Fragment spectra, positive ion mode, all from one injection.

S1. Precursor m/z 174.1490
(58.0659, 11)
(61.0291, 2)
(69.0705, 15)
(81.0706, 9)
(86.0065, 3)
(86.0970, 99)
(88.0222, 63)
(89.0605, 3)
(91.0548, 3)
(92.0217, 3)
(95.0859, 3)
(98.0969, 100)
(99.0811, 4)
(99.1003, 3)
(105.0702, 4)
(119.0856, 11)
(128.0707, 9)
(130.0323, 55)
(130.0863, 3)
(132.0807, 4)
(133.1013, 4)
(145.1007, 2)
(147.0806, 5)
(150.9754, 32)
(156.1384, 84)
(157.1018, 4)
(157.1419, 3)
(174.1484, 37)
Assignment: The ion is C9H20NO2+. Observed at 2.0 min.
Peak formulas, by exact mass: 174.1484 C9H20NO2+ precursor; 156.1384 C9H18NO+ (H2O lost); 99.0811 C6H11O+ (C3H9NO lost); 98.0969 C6H12N+ (C3H8O2 lost); 86.0970 C5H12N+ (C4H8O2 lost); 81.0706 C6H9+ (C3H11NO2 lost); 69.0705 C5H9+ (C4H11NO2 lost); 58.0659 C3H8N+ (C6H12O2 lost)

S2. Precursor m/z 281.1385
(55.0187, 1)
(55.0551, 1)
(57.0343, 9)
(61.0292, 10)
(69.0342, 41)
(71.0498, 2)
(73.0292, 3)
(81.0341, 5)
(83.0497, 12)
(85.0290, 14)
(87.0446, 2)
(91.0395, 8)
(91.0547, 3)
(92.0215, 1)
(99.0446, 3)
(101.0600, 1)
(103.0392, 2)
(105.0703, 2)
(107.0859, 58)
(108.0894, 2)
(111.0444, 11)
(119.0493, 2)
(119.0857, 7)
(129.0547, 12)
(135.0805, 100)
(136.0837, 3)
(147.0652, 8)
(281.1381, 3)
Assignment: The ion is C15H21O5+. Observed at 2.1 min.
Ranked candidates for C15H22O6 [M+H-H2O]+: Cc1ccc(C2OC(CO)C(O)C(C(O)CO)O2)cc1C 0.27; Cc1ccc(C2OCC(O)C(C(O)C(O)CO)O2)cc1C 0.09; Cc1ccc(C2OCC(O)C(C(O)C(O)CO)O2)c(C)c1 0.07; none of these 0.57
Peak formulas, by exact mass: 281.1381 C15H21O5+ precursor; 147.0652 C6H11O4+ (C9H10O lost); 135.0805 C9H11O+ (C6H10O4 lost); 129.0547 C6H9O3+ (C9H12O2 lost); 119.0857 C9H11+ (C6H10O5 lost); 111.0444 C6H7O2+ (C9H14O3 lost); 107.0859 C8H11+ (C7H10O5 lost); 91.0395 C3H7O3+ (C12H14O2 lost); 85.0290 C4H5O2+ (C11H16O3 lost); 83.0497 C5H7O+ (C10H14O4 lost); 81.0341 C5H5O+; 69.0342 C4H5O+; 61.0292 C2H5O2+; 57.0343 C3H5O+

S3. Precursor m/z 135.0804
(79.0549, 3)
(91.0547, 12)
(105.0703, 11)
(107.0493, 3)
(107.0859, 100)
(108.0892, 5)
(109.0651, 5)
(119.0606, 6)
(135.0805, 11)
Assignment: The ion is C9H11O+. Class: Benzene and substituted derivatives. Observed at 2.1 min.
Peak formulas, by exact mass: 135.0805 C9H11O+ precursor; 109.0651 C7H9O+ (C2H2 lost); 107.0859 C8H11+ (CO lost); 105.0703 C8H9+ (CH2O lost); 91.0547 C7H7+ (C2H4O lost)

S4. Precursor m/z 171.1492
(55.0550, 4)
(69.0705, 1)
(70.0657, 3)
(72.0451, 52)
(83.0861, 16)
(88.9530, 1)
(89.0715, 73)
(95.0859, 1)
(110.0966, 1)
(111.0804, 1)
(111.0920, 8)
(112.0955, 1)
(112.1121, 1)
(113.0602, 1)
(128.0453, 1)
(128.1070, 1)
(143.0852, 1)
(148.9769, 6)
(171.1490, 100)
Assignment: Ion C9H19N2O+, likely [M+H]+ of C9H18N2O; structure open. Observed at 2.2 min.
Ranked candidates for C9H18N2O [M+H]+: 3-Cyclohexyl-1,1-dimethylurea, CN(C)C(=O)NC1CCCCC1 0.28; none of these 0.72
Peak formulas, by exact mass: 171.1490 C9H19N2O+ precursor; 111.0920 C6H11N2+ (C3H8O lost); 89.0715 C3H9N2O+ (C6H10 lost); 83.0861 C6H11+ (C3H8N2O lost); 72.0451 C3H6NO+ (C6H13N lost); 70.0657 C4H8N+ (C5H11NO lost); 55.0550 C4H7+ (C5H12N2O lost)

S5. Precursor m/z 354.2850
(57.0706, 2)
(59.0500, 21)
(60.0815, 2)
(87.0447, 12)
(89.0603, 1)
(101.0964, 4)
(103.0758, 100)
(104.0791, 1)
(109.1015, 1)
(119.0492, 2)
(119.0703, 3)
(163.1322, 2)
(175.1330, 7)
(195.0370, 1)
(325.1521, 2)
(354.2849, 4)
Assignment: Ion C17H40NO6+, likely [M+NH4]+ of C17H36O6; structure open. Class: Organooxygen compounds. Observed at 2.3 min.
Ranked candidates for C17H36O6 [M+NH4]+: CCCCOCCOCCOCOCCOCCOCCCC 0.42; none of these 0.58
Peak formulas, by exact mass: 354.2849 C17H40NO6+ precursor; 175.1330 C9H19O3+ (C8H21NO3 lost); 103.0758 C5H11O2+; 87.0447 C4H7O2+; 59.0500 C3H7O+

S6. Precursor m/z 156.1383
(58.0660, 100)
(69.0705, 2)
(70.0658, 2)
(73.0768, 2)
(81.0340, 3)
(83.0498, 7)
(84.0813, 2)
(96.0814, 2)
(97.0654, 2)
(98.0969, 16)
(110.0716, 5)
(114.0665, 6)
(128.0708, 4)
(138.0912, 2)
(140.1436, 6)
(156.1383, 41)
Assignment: The ion is C9H18NO+. Possibly formed in the source. Observed at 1.8 min.
Peak formulas, by exact mass: 156.1383 C9H18NO+ precursor; 98.0969 C6H12N+ (C3H6O lost); 83.0498 C5H7O+ (C4H11N lost); 58.0660 C3H8N+ (C6H10O lost)

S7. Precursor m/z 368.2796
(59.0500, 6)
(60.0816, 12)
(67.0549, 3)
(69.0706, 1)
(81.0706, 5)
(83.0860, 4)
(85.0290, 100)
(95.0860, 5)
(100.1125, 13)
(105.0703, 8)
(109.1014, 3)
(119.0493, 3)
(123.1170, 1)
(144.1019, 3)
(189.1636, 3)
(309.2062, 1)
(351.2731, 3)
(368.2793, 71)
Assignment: [M+H]+ of CAR 14:2, C21H37NO4 (rule-based lipid annotation). The chain is known only by its carbons and double bonds. Observed at 2.3 min.
Peak formulas, by exact mass: 368.2793 C21H38NO4+ precursor; 105.0703 C8H9+; 100.1125 C6H14N+; 95.0860 C7H11+; 85.0290 C4H5O2+; 81.0706 C6H9+; 60.0816 C3H10N+; 59.0500 C3H7O+

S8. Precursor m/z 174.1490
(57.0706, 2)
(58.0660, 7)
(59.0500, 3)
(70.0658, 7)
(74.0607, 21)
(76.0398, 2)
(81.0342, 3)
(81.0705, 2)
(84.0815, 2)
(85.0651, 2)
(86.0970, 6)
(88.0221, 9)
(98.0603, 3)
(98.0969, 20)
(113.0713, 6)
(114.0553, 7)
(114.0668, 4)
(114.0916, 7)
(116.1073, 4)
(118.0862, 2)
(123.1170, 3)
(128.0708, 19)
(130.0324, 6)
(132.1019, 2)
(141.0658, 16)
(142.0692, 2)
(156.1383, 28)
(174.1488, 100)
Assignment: The ion is C9H20NO2+. Observed at 1.8 min.
Peak formulas, by exact mass: 174.1488 C9H20NO2+ precursor; 156.1383 C9H18NO+ (H2O lost); 132.1019 C6H14NO2+ (C3H6 lost); 118.0862 C5H12NO2+ (C4H8 lost); 116.1073 C6H14NO+ (C3H6O lost); 114.0916 C6H12NO+ (C3H8O lost); 98.0969 C6H12N+ (C3H8O2 lost); 86.0970 C5H12N+ (C4H8O2 lost); 85.0651 C5H9O+ (C4H11NO lost); 84.0815 C5H10N+ (C4H10O2 lost); 81.0705 C6H9+ (C3H11NO2 lost); 81.0342 C5H5O+ (C4H15NO lost); 76.0398 C2H6NO2+ (C7H14 lost); 74.0607 C3H8NO+ (C6H12O lost); 70.0658 C4H8N+ (C5H12O2 lost); 59.0500 C3H7O+ (C6H13NO lost); 58.0660 C3H8N+ (C6H12O2 lost); 57.0706 C4H9+ (C5H11NO2 lost)

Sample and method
Species: Homo sapiens
Mass spectrometer: Q-Exactive MS
Study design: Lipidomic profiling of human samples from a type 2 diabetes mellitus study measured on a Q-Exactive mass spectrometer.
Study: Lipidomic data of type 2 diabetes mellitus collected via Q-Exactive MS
